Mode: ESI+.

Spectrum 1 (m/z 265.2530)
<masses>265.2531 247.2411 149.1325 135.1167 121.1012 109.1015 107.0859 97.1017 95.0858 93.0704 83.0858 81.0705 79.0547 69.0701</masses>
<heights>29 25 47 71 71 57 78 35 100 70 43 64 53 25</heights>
<ann>"C18H33O+ precursor" "" "C11H17+" "C10H15+" "C9H13+" "C8H13+" "C8H11+" "C7H13+" "C7H11+" "C7H9+" "C6H11+" "C6H9+" "C6H7+" "C5H9+"</ann>
Assignment: Ion formula C18H33O+; adduct and structure open. tR 464 s.

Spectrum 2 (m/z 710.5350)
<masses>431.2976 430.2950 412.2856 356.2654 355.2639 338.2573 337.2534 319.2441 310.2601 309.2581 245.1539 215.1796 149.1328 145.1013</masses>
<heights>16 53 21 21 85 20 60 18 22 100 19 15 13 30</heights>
<ann>"" "C26H40NO4+" "C26H38NO3+" "" "C24H35O2+" "" "C24H33O+" "C24H31+" "" "C23H33+" "C16H21O2+" "C16H23+" "C11H17+" "C11H13+"</ann>
Assignment: Ion C44H72NO6+, likely [M+H]+ of C44H71NO6; structure open. tR 619 s.
Structure candidates for C44H71NO6 [M+H]+, most likely first: CCCCCC=CCC=CCCCCCCCC(=O)OC1CCC2(C)C(CCC3C2CC(=O)C2(C)C(C(C)CCC(=O)NCC(=O)O)CCC32)C1 (in silico) (21%); something else (79%)

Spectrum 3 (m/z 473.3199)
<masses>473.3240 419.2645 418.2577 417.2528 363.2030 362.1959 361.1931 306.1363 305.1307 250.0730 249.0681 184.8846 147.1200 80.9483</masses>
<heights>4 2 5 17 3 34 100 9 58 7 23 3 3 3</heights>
<ann>"C29H46O3P+ precursor" "" "" "" "" "" "C21H30O3P+" "" "C17H22O3P+" "" "C13H14O3P+" "" "" ""</ann>
Assignment: Ion C29H46O3P+, likely [M+H]+ of C29H45O3P; structure open. tR 589 s.
Structure candidates for C29H45O3P [M+H]+, most likely first: CC(C)(C)c1ccc(OP(C)(=O)Oc2ccc(C(C)(C)C)cc2C(C)(C)C)c(C(C)(C)C)c1 (25%); bis(2,4-ditert-butylphenyl) methyl phosphite, COP(Oc1ccc(C(C)(C)C)cc1C(C)(C)C)Oc1ccc(C(C)(C)C)cc1C(C)(C)C (14%); Cc1cc(C(C)(C)C)c(OP(O)Oc2ccc(C(C)(C)C)cc2C(C)(C)C)c(C(C)(C)C)c1 (11%); something else (50%)

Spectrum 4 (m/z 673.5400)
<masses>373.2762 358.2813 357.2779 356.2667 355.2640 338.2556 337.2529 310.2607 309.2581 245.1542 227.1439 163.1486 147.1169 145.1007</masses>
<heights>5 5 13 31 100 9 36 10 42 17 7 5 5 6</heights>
<ann>"C24H37O3+" "" "" "" "C24H35O2+" "" "C24H33O+" "" "C23H33+" "C16H21O2+" "C16H19O+" "C12H19+" "C11H15+" "C11H13+"</ann>
Assignment: Ion C42H73O6+, likely [M+H]+ of C42H72O6; structure open. Class: Steroids and steroid derivatives. tR 606 s.
Structure candidates for C42H72O6 [M+H]+, most likely first: CCCCCCC(O)CCCCCCCCCCC(=O)OC1CCC2(C)C(CCC3C2CC(=O)C2(C)C(C(C)CCC(=O)O)CCC32)C1 (in silico) (9%); CCCCCCCCC=CCCCCCCCC(=O)OC1CCC2(C)C(C1)CC(O)C1C2CC(O)C2(C)C(C(C)CCC(=O)O)CCC12 (7%); something else (84%)

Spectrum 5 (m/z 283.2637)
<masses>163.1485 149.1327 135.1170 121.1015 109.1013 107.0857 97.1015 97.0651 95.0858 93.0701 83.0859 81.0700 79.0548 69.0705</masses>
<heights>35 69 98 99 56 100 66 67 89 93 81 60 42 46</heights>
<ann>"" "C11H17+" "C10H15+" "C9H13+" "C8H13+" "C8H11+" "C7H13+" "C6H9O+" "C7H11+" "C7H9+" "C6H11+" "C6H9+" "C6H7+" "C5H9+"</ann>
Assignment: Ion formula C18H35O2+; adduct and structure open. tR 463 s.

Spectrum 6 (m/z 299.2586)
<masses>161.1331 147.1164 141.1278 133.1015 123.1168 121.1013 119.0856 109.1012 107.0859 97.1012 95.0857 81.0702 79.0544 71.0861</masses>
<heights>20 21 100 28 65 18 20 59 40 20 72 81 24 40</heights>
<ann>"C12H17+" "C11H15+" "C9H17O+" "C10H13+" "C9H15+" "C9H13+" "C9H11+" "C8H13+" "C8H11+" "C7H13+" "C7H11+" "C6H9+" "C6H7+" "C5H11+"</ann>
Assignment: Ion formula C18H35O3+; adduct and structure open. Class: Fatty Acyls. tR 475 s.

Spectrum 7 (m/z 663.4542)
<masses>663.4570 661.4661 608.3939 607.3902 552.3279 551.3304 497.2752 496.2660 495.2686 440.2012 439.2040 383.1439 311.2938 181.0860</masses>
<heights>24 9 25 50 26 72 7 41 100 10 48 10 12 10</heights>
<ann>"C42H64O4P+ precursor" "" "" "C38H56O4P+ (C4H8 lost)" "" "C34H48O4P+" "" "" "C30H40O4P+" "" "C26H32O4P+" "" "" ""</ann>
Assignment: Putatively Tris(2,4-di-tert-butylphenyl)phosphate (C42H63O4P, [M+H]+): CC(C)(C)c1ccc(OP(=O)(Oc2ccc(C(C)(C)C)cc2C(C)(C)C)Oc2ccc(C(C)(C)C)cc2C(C)(C)C)c(C(C)(C)C)c1. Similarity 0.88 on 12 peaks. tR 718 s.

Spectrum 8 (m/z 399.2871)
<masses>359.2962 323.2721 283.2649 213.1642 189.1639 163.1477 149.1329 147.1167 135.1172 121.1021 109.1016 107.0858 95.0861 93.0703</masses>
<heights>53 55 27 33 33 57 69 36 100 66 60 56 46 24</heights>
<ann>"C24H39O2+ (HNaO lost)" "" "" "C16H21+" "C14H21+" "C12H19+" "C11H17+" "C11H15+" "C10H15+" "C9H13+" "C8H13+" "C8H11+" "C7H11+" ""</ann>
Assignment: Tentative: Lithocholic acid (C24H40O3, [M+Na]+), CC(CCC(=O)O)C1CCC2C3CCC4CC(O)CCC4(C)C3CCC12C, or a close isomer. tR 453 s.

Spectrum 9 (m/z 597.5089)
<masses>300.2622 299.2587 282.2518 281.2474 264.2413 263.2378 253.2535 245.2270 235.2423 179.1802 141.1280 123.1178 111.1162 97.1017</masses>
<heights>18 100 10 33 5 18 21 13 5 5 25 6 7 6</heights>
<ann>"" "C18H35O3+" "" "C18H33O2+" "" "C18H31O+" "C17H33O+" "C18H29+" "C17H31+" "C13H23+" "C9H17O+" "C9H15+" "C8H15+" "C7H13+"</ann>
Assignment: Ion formula C36H69O6+; adduct and structure open. tR 478 s.

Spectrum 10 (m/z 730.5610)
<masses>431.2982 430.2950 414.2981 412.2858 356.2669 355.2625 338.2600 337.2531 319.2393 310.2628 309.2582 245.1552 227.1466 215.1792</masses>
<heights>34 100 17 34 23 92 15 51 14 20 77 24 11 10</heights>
<ann>"" "C26H40NO4+" "" "C26H38NO3+" "" "C24H35O2+" "C24H34O+•" "C24H33O+" "" "" "C23H33+" "C16H21O2+" "" "C16H23+"</ann>
Assignment: Ion C44H76NO7+, likely [M+H]+ of C44H75NO7; structure open. tR 572 s.
Structure candidates for C44H75NO7 [M+H]+, most likely first: CCCCCCC(O)CCCCCCCCCCC(=O)OC1CCC2(C)C(CCC3C2CC(=O)C2(C)C(C(C)CCC(=O)NCC(=O)O)CCC32)C1 (in silico) (22%); something else (78%)

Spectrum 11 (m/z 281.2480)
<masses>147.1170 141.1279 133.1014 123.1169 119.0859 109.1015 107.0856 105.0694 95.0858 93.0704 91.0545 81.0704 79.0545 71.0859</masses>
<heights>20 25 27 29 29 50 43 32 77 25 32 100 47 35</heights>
<ann>"C11H15+" "C9H17O+" "C10H13+" "C9H15+" "C9H11+" "C8H13+" "C8H11+" "C8H9+" "C7H11+" "C7H9+" "C7H7+" "C6H9+" "C6H7+" "C5H11+"</ann>
Assignment: Ion formula C18H33O2+; adduct and structure open. tR 475 s.

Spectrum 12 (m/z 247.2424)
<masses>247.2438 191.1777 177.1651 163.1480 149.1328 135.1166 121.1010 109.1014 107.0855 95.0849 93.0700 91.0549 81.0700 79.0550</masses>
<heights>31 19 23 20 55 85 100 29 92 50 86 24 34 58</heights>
<ann>"C18H31+ precursor" "" "C13H21+ (C5H10 lost)" "C12H19+ (C6H12 lost)" "C11H17+ (C7H14 lost)" "C10H15+" "C9H13+" "C8H13+" "C8H11+" "C7H11+" "C7H9+" "C7H7+" "C6H9+" "C6H7+"</ann>
Assignment: Ion formula C18H31+; adduct and structure open. tR 463 s.

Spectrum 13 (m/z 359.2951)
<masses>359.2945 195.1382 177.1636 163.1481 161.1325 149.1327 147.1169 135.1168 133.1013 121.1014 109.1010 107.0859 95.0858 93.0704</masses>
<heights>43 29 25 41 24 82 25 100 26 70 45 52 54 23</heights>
<ann>"C24H39O2+ precursor" "C12H19O2+" "C13H21+" "C12H19+" "C12H17+" "C11H17+" "C11H15+" "C10H15+" "C10H13+" "C9H13+" "C8H13+" "C8H11+" "C7H11+" "C7H9+"</ann>
Assignment: Ion formula C24H39O2+; adduct and structure open. Class: Steroids and steroid derivatives. tR 449 s.

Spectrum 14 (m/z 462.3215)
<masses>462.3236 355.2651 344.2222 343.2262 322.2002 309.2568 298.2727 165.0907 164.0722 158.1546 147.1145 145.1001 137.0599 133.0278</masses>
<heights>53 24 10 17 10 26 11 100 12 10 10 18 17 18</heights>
<ann>"C27H44NO5+ precursor" "C24H35O2+" "C21H30NO3+" "C22H31O3+" "" "" "" "C10H13O2+" "" "C9H20NO+" "" "" "C8H9O2+" "C8H5O2+"</ann>
Assignment: Ion formula C27H44NO5+; adduct and structure open. tR 481 s.

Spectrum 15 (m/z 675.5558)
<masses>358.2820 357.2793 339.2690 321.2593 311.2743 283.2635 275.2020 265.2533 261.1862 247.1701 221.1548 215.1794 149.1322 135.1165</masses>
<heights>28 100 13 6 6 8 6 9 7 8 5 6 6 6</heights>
<ann>"" "C24H37O2+" "C24H35O+" "C24H33+" "C23H35+" "C18H35O2+" "C18H27O2+" "C18H33O+" "C17H25O2+" "C16H23O2+" "C14H21O2+" "C16H23+" "C11H17+" "C10H15+"</ann>
Assignment: Ion formula C42H75O6+; adduct and structure open. Class: Steroids and steroid derivatives. tR 623 s.

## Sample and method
Organism: Homo sapiens
MS platform: maXis
Preparation in this study: C18 reversed-phase UPLC coupled to Bruker Daltonics maXis Impact QTOF mass spectrometer.
Study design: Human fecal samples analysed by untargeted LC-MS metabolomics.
Material: feces
Method: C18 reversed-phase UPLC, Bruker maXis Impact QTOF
Study: ONR - Human- QTOF
Accession: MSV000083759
